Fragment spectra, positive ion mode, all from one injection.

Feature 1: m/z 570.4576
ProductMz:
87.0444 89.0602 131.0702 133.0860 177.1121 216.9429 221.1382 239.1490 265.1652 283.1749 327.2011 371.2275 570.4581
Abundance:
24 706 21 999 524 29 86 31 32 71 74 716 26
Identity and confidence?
Ion C29H64NO9+, likely [M+NH4]+ of C29H60O9; structure open. Class: Organooxygen compounds. Estimated probability 0.95. Retention 10.6 min.
Peak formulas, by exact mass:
- 570.4581 C29H64NO9+ precursor
- 371.2275 C16H35O9+
- 327.2011 C14H31O8+
- 283.1749 C12H27O7+
- 221.1382 C10H21O5+
- 177.1121 C8H17O4+
- 133.0860 C6H13O3+
- 89.0602 C4H9O2+
Possible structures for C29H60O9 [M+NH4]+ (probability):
- CCCCCCCCCCCC(C)OCCOCCOCCOCCOCCOCCOCCOCCO 26%
- CCCCCCCCCCCCCOCCOCCOCCOCCOCCOCCOCCOCCO 14%
- CCCCCCCCCCC(CC)OCCOCCOCCOCCOCCOCCOCCOCCO (in silico) 4%
- CCCCCCC(CCCCCC)OCCOCCOCCOCCOCCOCCOCCOCCO (in silico) 3%
- none of these 53%

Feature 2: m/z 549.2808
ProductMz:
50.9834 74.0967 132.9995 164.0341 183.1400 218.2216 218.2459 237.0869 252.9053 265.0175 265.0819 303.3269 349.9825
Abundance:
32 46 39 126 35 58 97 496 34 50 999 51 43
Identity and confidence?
[M+H]+ of C28H40N2O9: Antimycin A, CCCCCCC1C(=O)OC(C)C(NC(=O)c2cccc(NC=O)c2O)C(=O)OC(C)C1OC(=O)CC(C)C, or an isomer much like it. Class: Benzene and substituted derivatives. Estimated probability 0.94. Retention 10.7 min.
Peak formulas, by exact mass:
- 265.0819 C12H13N2O5+
- 237.0869 C11H13N2O4+
- 164.0341 C8H6NO3+
- 74.0967 C4H12N+
Possible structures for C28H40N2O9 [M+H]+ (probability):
- Antimycin A, CCCCCCC1C(=O)OC(C)C(NC(=O)c2cccc(NC=O)c2O)C(=O)OC(C)C1OC(=O)CC(C)C 41%
- Antimycin A1a, CCCCCCC1C(=O)OC(C)C(NC(=O)c2cccc(NC=O)c2O)C(=O)OC(C)C1OC(=O)C(C)CC 18%
- none of these 41%

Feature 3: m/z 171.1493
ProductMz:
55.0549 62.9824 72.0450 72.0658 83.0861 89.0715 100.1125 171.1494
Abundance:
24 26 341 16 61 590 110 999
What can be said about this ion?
Composition C9H19N2O+; not identified further. May be an in-source fragment. Estimated probability 1.00. Retention 10.8 min.
Peak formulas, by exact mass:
- 171.1494 C9H19N2O+ precursor
- 100.1125 C6H14N+
- 89.0715 C3H9N2O+
- 83.0861 C6H11+
- 72.0450 C3H6NO+
- 55.0549 C4H7+

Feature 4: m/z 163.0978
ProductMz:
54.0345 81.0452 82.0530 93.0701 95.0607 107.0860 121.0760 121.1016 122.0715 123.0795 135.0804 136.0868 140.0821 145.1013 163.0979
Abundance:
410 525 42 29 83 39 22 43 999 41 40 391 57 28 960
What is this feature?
Composition C8H11N4+; not identified further. Estimated probability 1.00. Retention 11.0 min.
Peak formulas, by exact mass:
- 163.0979 C8H11N4+ precursor
- 136.0868 C7H10N3+
- 122.0715 C6H8N3+
- 95.0607 C5H7N2+
- 81.0452 C4H5N2+
- 54.0345 C3H4N+

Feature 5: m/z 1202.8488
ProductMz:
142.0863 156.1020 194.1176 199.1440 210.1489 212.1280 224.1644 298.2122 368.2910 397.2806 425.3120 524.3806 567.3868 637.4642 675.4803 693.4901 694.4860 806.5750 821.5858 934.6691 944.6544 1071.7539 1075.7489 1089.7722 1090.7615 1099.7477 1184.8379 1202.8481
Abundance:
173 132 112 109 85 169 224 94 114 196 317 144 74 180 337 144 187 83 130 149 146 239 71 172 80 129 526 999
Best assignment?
Composition C62H112N11O12+; not identified further. Estimated probability 1.00. Retention 10.6 min.
Peak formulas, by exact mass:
- 1202.8481 C62H112N11O12+ precursor
- 1184.8379 C62H110N11O11+
- 1099.7477 C57H99N10O11+
- 1089.7722 C61H101N8O9+
- 1075.7489 C55H99N10O11+
- 1071.7539 C56H99N10O10+
- 944.6544 C49H86N9O9+
- 368.2910 C20H38N3O3+
- 298.2122 C15H28N3O3+
- 224.1644 C13H22NO2+
- 212.1280 C11H18NO3+
- 210.1489 C12H20NO2+
- 199.1440 C10H19N2O2+
- 194.1176 C11H16NO2+
- 156.1020 C8H14NO2+
- 142.0863 C7H12NO2+

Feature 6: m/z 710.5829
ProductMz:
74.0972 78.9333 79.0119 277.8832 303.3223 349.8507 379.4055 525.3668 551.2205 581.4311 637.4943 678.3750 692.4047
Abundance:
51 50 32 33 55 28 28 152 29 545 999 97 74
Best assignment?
No annotation. Retention 10.6 min.

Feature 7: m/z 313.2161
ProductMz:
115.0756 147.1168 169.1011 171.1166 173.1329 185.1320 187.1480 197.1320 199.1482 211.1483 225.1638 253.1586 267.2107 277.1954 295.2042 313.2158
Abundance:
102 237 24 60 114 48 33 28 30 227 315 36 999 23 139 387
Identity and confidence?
Composition C21H29O2+; not identified further. Estimated probability 1.00. Retention 10.5 min.
Peak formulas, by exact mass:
- 313.2158 C21H29O2+ precursor
- 267.2107 C20H27+
- 225.1638 C17H21+
- 211.1483 C16H19+
- 185.1320 C14H17+
- 173.1329 C13H17+
- 171.1166 C13H15+
- 147.1168 C11H15+
- 115.0756 C6H11O2+

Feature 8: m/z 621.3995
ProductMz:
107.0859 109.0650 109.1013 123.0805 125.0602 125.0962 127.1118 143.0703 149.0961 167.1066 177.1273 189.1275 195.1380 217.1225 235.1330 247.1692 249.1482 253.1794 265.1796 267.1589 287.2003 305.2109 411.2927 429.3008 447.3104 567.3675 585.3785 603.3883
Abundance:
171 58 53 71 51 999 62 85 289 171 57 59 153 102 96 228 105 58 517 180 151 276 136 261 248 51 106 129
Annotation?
Composition C35H57O9+; not identified further. Estimated probability 0.94. Retention 11.1 min.
Peak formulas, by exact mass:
- 603.3883 C35H55O8+
- 585.3785 C35H53O7+
- 567.3675 C35H51O6+
- 447.3104 C27H43O5+
- 429.3008 C27H41O4+
- 305.2109 C19H29O3+
- 287.2003 C19H27O2+
- 267.1589 C15H23O4+
- 265.1796 C16H25O3+
- 253.1794 C15H25O3+
- 249.1482 C15H21O3+
- 247.1692 C16H23O2+
- 235.1330 C14H19O3+
- 217.1225 C14H17O2+
- 195.1380 C12H19O2+
- 189.1275 C13H17O+
- 177.1273 C12H17O+
- 167.1066 C10H15O2+
- 149.0961 C10H13O+
- 143.0703 C7H11O3+
- 127.1118 C8H15O+
- 125.0962 C8H13O+
- 125.0602 C7H9O2+
- 123.0805 C8H11O+
- 109.1013 C8H13+
- 109.0650 C7H9O+
- 107.0859 C8H11+

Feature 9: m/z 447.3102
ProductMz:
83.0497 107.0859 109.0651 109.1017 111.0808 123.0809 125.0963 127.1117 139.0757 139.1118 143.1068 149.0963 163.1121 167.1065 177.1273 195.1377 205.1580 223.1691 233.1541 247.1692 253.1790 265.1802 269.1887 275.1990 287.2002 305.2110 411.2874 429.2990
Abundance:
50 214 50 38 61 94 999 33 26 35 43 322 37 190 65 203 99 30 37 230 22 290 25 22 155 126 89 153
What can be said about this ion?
Tentative composition C27H43O5+. May be an in-source fragment. Estimated probability 0.81. Retention 11.0 min.
Peak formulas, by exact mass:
- 429.2990 C27H41O4+
- 305.2110 C19H29O3+
- 287.2002 C19H27O2+
- 265.1802 C16H25O3+
- 247.1692 C16H23O2+
- 205.1580 C14H21O+
- 195.1377 C12H19O2+
- 177.1273 C12H17O+
- 167.1065 C10H15O2+
- 149.0963 C10H13O+
- 143.1068 C8H15O2+
- 125.0963 C8H13O+
- 123.0809 C8H11O+
- 111.0808 C7H11O+
- 109.0651 C7H9O+
- 107.0859 C8H11+
- 83.0497 C5H7O+

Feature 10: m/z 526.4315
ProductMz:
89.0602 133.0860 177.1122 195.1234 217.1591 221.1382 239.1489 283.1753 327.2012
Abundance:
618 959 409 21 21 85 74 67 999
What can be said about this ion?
Ion C27H60NO8+, likely [M+NH4]+ of C27H56O8; structure open. Class: Organooxygen compounds. Estimated probability 0.99. Retention 10.6 min.
Peak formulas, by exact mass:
- 327.2012 C14H31O8+
- 283.1753 C12H27O7+
- 239.1489 C10H23O6+
Possible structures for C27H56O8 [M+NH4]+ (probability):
- CCCCCCCCCCCCCOCCOCCOCCOCCOCCOCCOCCO 19%
- CCCCCCCCCCCC(C)OCCOCCOCCOCCOCCOCCOCCO (in silico) 10%
- none of these 71%

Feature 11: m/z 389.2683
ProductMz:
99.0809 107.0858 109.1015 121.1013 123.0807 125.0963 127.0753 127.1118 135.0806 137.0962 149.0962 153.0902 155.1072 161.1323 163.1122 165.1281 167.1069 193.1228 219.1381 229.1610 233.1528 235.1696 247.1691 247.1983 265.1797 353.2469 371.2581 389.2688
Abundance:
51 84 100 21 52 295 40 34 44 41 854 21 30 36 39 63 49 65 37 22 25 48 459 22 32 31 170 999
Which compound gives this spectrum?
Tentative composition C24H37O4+. Estimated probability 0.82. Retention 11.1 min.
Peak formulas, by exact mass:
- 389.2688 C24H37O4+ precursor
- 371.2581 C24H35O3+
- 247.1691 C16H23O2+
- 235.1696 C15H23O2+
- 219.1381 C14H19O2+
- 193.1228 C12H17O2+
- 167.1069 C10H15O2+
- 165.1281 C11H17O+
- 163.1122 C11H15O+
- 161.1323 C12H17+
- 149.0962 C10H13O+
- 137.0962 C9H13O+
- 135.0806 C9H11O+
- 127.0753 C7H11O2+
- 125.0963 C8H13O+
- 123.0807 C8H11O+
- 109.1015 C8H13+
- 107.0858 C8H11+
- 99.0809 C6H11O+

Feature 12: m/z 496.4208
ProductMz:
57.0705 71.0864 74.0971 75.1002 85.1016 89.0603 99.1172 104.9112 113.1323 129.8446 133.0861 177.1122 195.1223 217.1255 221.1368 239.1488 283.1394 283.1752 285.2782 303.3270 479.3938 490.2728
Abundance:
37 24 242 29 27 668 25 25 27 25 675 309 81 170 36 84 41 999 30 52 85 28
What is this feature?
Composition C26H58NO7+; not identified further. Estimated probability 0.92. Retention 10.9 min.
Peak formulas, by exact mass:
- 479.3938 C26H55O7+
- 283.1752 C12H27O7+
- 239.1488 C10H23O6+
- 195.1223 C8H19O5+

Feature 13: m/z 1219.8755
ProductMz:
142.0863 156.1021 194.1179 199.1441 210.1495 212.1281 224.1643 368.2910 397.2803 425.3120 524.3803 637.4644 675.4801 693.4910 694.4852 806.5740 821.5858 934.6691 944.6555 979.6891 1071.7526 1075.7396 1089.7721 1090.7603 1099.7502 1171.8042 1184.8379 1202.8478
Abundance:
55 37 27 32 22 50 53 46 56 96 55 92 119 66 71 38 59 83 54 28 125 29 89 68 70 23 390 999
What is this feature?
Ion C62H115N12O12+, likely [M+NH4]+ of C62H111N11O12; structure open. Estimated probability 1.00. Retention 10.5 min.
Peak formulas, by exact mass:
- 1202.8478 C62H112N11O12+
- 1184.8379 C62H110N11O11+
- 1090.7603 C55H100N11O11+
- 368.2910 C20H38N3O3+
- 224.1643 C13H22NO2+
- 212.1281 C11H18NO3+
- 142.0863 C7H12NO2+
Possible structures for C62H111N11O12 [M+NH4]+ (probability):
- CC=CCC(C)C(O)C1C(=O)NC(CC)C(=O)N(C)CC(=O)N(C)C(CC(C)C)C(=O)NC(C(C)C)C(=O)N(C)C(CC(C)C)C(=O)NC(C)C(=O)N(C)CC(=O)N(C)C(CC(C)C)C(=O)N(C)C(CC(C)C)C(=O)N(C)C(C(C)C)C(=O)N1C 6%
- CC=CCC(C)C(O)C1C(=O)NC(CC)C(=O)NCC(=O)N(C)C(C(C)CCC)C(=O)NC(C(C)C)C(=O)N(C)C(CC(C)C)C(=O)NC(C)C(=O)NC(C)C(=O)N(C)C(CC(C)C)C(=O)N(C)C(CC(C)C)C(=O)N(C)C(C(C)C)C(=O)N1C 4%
- CC=CCC(C)C(O)C1C(=O)NC(CC)C(=O)N(C)CC(=O)N(C)C(C(C)C)C(=O)NC(CC(C)C)C(=O)N(C)C(CC(C)C)C(=O)NC(C)C(=O)NC(C)C(=O)N(C)C(CC(C)C)C(=O)N(C)C(CC(C)C)C(=O)N(C)C(C(C)C)C(=O)N1C 3%
- Isocyclosporin A, CC=CCC(C)C1OC(=O)C(C(C)C)N(C)C(=O)C(CC(C)C)N(C)C(=O)C(CC(C)C)N(C)C(=O)C(C)NC(=O)C(C)NC(=O)C(CC(C)C)N(C)C(=O)C(C(C)C)NC(=O)C(CC(C)C)N(C)C(=O)CN(C)C(=O)C(CC)NC(=O)C1NC 3%
- none of these 84%

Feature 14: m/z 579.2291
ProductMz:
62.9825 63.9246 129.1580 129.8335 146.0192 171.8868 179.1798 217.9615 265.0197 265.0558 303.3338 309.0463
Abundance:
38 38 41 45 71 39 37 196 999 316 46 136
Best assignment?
No annotation. Retention 10.5 min.

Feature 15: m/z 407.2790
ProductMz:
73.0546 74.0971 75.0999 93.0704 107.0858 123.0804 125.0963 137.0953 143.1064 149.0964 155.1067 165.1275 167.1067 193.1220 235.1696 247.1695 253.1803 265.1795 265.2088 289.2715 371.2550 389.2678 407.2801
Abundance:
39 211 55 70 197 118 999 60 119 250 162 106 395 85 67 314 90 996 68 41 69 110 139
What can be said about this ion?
Composition C24H39O5+; not identified further. May be an in-source fragment. Estimated probability 0.99. Retention 11.0 min.
Peak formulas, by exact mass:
- 407.2801 C24H39O5+ precursor
- 389.2678 C24H37O4+
- 265.1795 C16H25O3+
- 253.1803 C15H25O3+
- 247.1695 C16H23O2+
- 235.1696 C15H23O2+
- 193.1220 C12H17O2+
- 167.1067 C10H15O2+
- 165.1275 C11H17O+
- 155.1067 C9H15O2+
- 149.0964 C10H13O+
- 143.1064 C8H15O2+
- 137.0953 C9H13O+
- 125.0963 C8H13O+
- 123.0804 C8H11O+
- 107.0858 C8H11+
- 93.0704 C7H9+

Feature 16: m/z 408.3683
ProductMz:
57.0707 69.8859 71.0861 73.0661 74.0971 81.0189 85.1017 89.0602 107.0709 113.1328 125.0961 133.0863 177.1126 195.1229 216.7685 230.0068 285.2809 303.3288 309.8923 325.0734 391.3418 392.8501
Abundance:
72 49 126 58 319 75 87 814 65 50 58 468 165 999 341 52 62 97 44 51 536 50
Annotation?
Composition C22H50NO5+; not identified further. Class: Organooxygen compounds. Estimated probability 1.00. Retention 11.0 min.
Peak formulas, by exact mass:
- 391.3418 C22H47O5+
- 195.1229 C8H19O5+
- 125.0961 C8H13O+
- 113.1328 C8H17+
- 107.0709 C4H11O3+
- 85.1017 C6H13+
- 81.0189 CH5O4+
- 71.0861 C5H11+
- 57.0707 C4H9+

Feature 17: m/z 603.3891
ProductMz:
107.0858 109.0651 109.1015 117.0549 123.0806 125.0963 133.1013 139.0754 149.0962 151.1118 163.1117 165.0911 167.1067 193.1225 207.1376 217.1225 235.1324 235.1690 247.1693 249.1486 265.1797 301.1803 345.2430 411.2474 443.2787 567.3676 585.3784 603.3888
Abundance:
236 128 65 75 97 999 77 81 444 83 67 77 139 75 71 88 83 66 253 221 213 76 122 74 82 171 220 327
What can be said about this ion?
Composition C35H55O8+; not identified further. Estimated probability 0.98. Retention 11.0 min.
Peak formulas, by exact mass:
- 603.3888 C35H55O8+ precursor
- 585.3784 C35H53O7+
- 567.3676 C35H51O6+
- 443.2787 C27H39O5+
- 345.2430 C22H33O3+
- 301.1803 C19H25O3+
- 265.1797 C16H25O3+
- 249.1486 C15H21O3+
- 247.1693 C16H23O2+
- 235.1690 C15H23O2+
- 235.1324 C14H19O3+
- 217.1225 C14H17O2+
- 207.1376 C13H19O2+
- 193.1225 C12H17O2+
- 167.1067 C10H15O2+
- 165.0911 C10H13O2+
- 163.1117 C11H15O+
- 151.1118 C10H15O+
- 149.0962 C10H13O+
- 139.0754 C8H11O2+
- 133.1013 C10H13+
- 125.0963 C8H13O+
- 123.0806 C8H11O+
- 117.0549 C5H9O3+
- 109.1015 C8H13+
- 109.0651 C7H9O+
- 107.0858 C8H11+

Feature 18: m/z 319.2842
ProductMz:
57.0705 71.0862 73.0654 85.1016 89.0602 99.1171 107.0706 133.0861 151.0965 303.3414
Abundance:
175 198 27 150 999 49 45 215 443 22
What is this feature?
[M+H]+ of Triethylene Glycol Monododecyl Ether (C18H38O4); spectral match. CCCCCCCCCCCCOCCOCCOCCO Branching and double-bond position are not determined by this spectrum. Retention 10.6 min.
Peak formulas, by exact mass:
- 151.0965 C6H15O4+
- 107.0706 C4H11O3+
- 99.1171 C7H15+
- 85.1016 C6H13+
- 73.0654 C4H9O+
- 71.0862 C5H11+
- 57.0705 C4H9+

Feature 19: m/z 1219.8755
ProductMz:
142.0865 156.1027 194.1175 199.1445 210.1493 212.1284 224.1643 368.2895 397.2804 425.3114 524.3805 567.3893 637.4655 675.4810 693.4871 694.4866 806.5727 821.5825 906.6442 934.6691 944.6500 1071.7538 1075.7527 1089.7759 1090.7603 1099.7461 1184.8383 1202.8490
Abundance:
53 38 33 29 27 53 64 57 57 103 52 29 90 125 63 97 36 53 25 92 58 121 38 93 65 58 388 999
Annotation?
Ion C62H115N12O12+, likely [M+NH4]+ of C62H111N11O12; structure open. Estimated probability 1.00. Retention 11.0 min.
Peak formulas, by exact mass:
- 1202.8490 C62H112N11O12+
- 1184.8383 C62H110N11O11+
- 1090.7603 C55H100N11O11+
- 1089.7759 C55H101N12O10+
- 944.6500 C44H86N11O11+
- 821.5825 C37H77N10O10+
- 224.1643 C13H22NO2+
- 212.1284 C11H18NO3+
- 142.0865 C7H12NO2+
Possible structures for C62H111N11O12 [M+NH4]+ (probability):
- CC=CCC(C)C(O)C1C(=O)NC(CC)C(=O)N(C)CC(=O)N(C)C(CC(C)C)C(=O)NC(C(C)C)C(=O)N(C)C(CC(C)C)C(=O)NC(C)C(=O)N(C)CC(=O)N(C)C(CC(C)C)C(=O)N(C)C(CC(C)C)C(=O)N(C)C(C(C)C)C(=O)N1C 6%
- CC=CCC(C)C(O)C1C(=O)NC(CC)C(=O)NCC(=O)N(C)C(C(C)CCC)C(=O)NC(C(C)C)C(=O)N(C)C(CC(C)C)C(=O)NC(C)C(=O)NC(C)C(=O)N(C)C(CC(C)C)C(=O)N(C)C(CC(C)C)C(=O)N(C)C(C(C)C)C(=O)N1C 4%
- CC=CCC(C)C(O)C1C(=O)NC(CC)C(=O)N(C)CC(=O)N(C)C(C(C)C)C(=O)NC(CC(C)C)C(=O)N(C)C(CC(C)C)C(=O)NC(C)C(=O)NC(C)C(=O)N(C)C(CC(C)C)C(=O)N(C)C(CC(C)C)C(=O)N(C)C(C(C)C)C(=O)N1C 3%
- Isocyclosporin A, CC=CCC(C)C1OC(=O)C(C(C)C)N(C)C(=O)C(CC(C)C)N(C)C(=O)C(CC(C)C)N(C)C(=O)C(C)NC(=O)C(C)NC(=O)C(CC(C)C)N(C)C(=O)C(C(C)C)NC(=O)C(CC(C)C)N(C)C(=O)CN(C)C(=O)C(CC)NC(=O)C1NC 3%
- none of these 84%

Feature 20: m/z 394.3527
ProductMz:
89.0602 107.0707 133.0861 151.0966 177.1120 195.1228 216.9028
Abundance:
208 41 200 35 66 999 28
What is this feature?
Ion C21H48NO5+, likely [M+NH4]+ of C21H44O5; structure open. Class: Organooxygen compounds. Estimated probability 0.97. Retention 10.7 min.
Peak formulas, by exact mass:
- 195.1228 C8H19O5+
- 107.0707 C4H11O3+
Possible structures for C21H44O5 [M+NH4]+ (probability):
- 2-[2-[2-(2-tridecoxyethoxy)ethoxy]ethoxy]ethanol, CCCCCCCCCCCCCOCCOCCOCCOCCO 13%
- 2-[2-[2-(2-tridecan-7-yloxyethoxy)ethoxy]ethoxy]ethanol, CCCCCCC(CCCCCC)OCCOCCOCCOCCO 6%
- CCCCCCCCCCCC(C)OCCOCCOCCOCCO (in silico) 4%
- none of these 77%

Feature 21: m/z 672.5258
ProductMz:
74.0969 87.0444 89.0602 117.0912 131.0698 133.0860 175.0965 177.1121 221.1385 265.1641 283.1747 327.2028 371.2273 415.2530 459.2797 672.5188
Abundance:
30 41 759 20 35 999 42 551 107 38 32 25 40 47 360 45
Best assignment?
Ion C34H74NO11+, likely [M+NH4]+ of C34H70O11; structure open. Class: Organooxygen compounds. Estimated probability 0.92. Retention 10.8 min.
Peak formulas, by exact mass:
- 672.5188 C34H74NO11+ precursor
- 459.2797 C20H43O11+
- 415.2530 C18H39O10+
- 221.1385 C10H21O5+
- 177.1121 C8H17O4+
- 175.0965 C8H15O4+
- 133.0860 C6H13O3+
- 89.0602 C4H9O2+
- 87.0444 C4H7O2+
Possible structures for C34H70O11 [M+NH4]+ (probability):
- CCCCCCCCCCCCCCOCCOCCOCCOCCOCCOCCOCCOCCOCCOCCO 28%
- CCCCCCCCCCCCC(C)OCCOCCOCCOCCOCCOCCOCCOCCOCCOCCO (in silico) 5%
- none of these 67%

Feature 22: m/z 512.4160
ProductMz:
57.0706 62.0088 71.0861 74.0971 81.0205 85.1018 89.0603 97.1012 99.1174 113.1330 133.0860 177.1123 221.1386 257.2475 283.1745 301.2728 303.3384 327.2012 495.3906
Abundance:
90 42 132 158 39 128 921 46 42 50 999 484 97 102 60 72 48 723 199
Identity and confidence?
Ion C26H58NO8+, likely [M+NH4]+ of C26H54O8; structure open. Estimated probability 0.92. Retention 10.5 min.
Peak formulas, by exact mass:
- 495.3906 C26H55O8+
- 327.2012 C14H31O8+
- 283.1745 C12H27O7+
- 257.2475 C16H33O2+
- 221.1386 C10H21O5+
- 177.1123 C8H17O4+
- 133.0860 C6H13O3+
- 113.1330 C8H17+
- 99.1174 C7H15+
- 97.1012 C7H13+
- 89.0603 C4H9O2+
- 85.1018 C6H13+
- 71.0861 C5H11+
- 57.0706 C4H9+
Possible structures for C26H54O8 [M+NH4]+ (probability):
- Dodecylheptaglycol, CCCCCCCCCCCCOCCOCCOCCOCCOCCOCCOCCO 30%
- CCCCCCCCCCC(C)OCCOCCOCCOCCOCCOCCOCCO (in silico) 5%
- none of these 65%

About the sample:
Mass spectrometer: Q Exactive HF
Preparation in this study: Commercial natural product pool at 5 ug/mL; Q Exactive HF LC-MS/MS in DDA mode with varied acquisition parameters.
Method: DDA, NCE 20
Material: commercial natural products pool
Dose: 5 ug/mL
Title: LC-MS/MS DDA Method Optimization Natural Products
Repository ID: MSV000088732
